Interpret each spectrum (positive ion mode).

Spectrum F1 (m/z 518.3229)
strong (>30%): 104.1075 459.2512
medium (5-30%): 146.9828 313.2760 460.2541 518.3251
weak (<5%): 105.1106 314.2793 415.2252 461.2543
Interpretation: Peaks explained: 459.2512 C21H41NaO7P+, 146.9828 C2H5NaO4P+, 104.1075 C5H14NO+. Lipid LPC 16:0 (C24H50NO7P, [M+Na]+); chains and positions are not fixed. Retention 7.5 min.

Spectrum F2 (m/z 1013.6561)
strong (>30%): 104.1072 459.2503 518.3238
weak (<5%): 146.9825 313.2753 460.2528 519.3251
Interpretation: The ion is C48H100N2NaO14P2+. Likely class: Glycerophospholipids. Retention 7.6 min.

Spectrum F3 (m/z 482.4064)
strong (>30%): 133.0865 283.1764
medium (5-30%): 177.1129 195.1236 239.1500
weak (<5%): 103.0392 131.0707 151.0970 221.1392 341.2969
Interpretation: Likely formula C25H52O7 ([M+NH4]+, ion C25H56NO7+). Likely class: Organooxygen compounds. Retention 7.9 min.
Chance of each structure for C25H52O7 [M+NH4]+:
CCCCCCCCCCCCCOCCOCCOCCOCCOCCOCCO: 24%
CCCCCCCCCCCC(C)OCCOCCOCCOCCOCCOCCO (in silico): 8%
not listed: 68%

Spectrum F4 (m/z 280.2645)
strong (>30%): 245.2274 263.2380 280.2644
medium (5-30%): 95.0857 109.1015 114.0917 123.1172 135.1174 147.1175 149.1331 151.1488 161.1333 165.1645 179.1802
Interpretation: Fragment formulas: 263.2380 C18H31O+, 245.2274 C18H29+. The ion is C18H34NO+. Likely class: Fatty Acyls. Retention 8.4 min.

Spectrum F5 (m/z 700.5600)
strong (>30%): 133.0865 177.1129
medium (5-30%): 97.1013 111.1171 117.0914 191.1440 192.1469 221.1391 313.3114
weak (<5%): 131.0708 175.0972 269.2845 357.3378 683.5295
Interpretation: Likely formula C36H74O11 ([M+NH4]+, ion C36H78NO11+). Likely class: Organooxygen compounds. Retention 10.0 min.
Chance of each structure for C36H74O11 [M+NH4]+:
CCCCCCCCCCCCCCCCOCCOCCOCCOCCOCCOCCOCCOCCOCCOCCO: 50%
not listed: 50%

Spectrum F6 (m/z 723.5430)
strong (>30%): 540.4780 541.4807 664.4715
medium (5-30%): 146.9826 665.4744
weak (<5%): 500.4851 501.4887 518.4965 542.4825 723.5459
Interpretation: Assigned ions: 664.4715 C36H68NNaO6P+, 146.9826 C2H5NaO4P+. Likely formula C39H77N2O6P ([M+Na]+, ion C39H77N2NaO6P+). Likely class: Sphingolipids. Retention 16.3 min.

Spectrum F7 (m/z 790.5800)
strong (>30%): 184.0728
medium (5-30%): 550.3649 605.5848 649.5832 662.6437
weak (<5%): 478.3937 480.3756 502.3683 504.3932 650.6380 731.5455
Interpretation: [M+H]+ of PC O-38:7, C46H80NO7P (rule-based lipid annotation). Retention 19.2 min.

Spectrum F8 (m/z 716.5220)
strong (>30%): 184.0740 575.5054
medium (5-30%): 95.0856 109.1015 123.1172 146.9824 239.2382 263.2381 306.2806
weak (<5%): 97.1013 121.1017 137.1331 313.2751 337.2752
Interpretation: Fragment formulas: 575.5054 C37H67O4+, 184.0740 C5H15NO4P+. The ion is C39H75NO8P+. Likely class: Glycerophospholipids. Retention 19.5 min.

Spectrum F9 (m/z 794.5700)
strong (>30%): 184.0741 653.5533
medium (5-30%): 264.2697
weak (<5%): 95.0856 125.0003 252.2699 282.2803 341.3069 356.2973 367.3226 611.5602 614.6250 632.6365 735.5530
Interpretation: Peaks explained: 264.2697 C18H34N+, 184.0741 C5H15NO4P+. The ion is C45H81NO8P+. Likely class: Glycerophospholipids. Retention 21.2 min.

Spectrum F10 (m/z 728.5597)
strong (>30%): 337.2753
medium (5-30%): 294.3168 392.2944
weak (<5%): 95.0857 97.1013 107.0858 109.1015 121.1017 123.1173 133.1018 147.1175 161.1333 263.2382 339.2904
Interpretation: Assigned ions: 337.2753 C21H37O3+, 294.3168 C20H40N+. The ion is C41H79NO7P+. Likely class: Glycerophospholipids. Retention 22.1 min.

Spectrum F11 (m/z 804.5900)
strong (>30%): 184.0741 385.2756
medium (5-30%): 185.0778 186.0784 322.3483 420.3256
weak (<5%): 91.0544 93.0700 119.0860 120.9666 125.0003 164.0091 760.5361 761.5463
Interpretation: Fragments: 385.2756 C25H37O3+, 322.3483 C22H44N+, 184.0741 C5H15NO4P+, 125.0003 C2H6O4P+. The ion is C47H83NO7P+. Likely class: Glycerophospholipids. Retention 22.9 min.

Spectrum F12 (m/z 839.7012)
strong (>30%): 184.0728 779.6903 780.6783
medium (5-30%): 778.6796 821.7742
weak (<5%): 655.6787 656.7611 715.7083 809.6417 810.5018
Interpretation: Level 3: SM 44:3;O2 | C49H95N2O6P | [M+H]+. Sum composition; the individual chains are not resolved. Retention 23.3 min.

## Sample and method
Mass spectrometer: LTQ Velos ETD
Method: LC-MS/MS lipidomics, positive mode
Run type: pooled QC
Dataset: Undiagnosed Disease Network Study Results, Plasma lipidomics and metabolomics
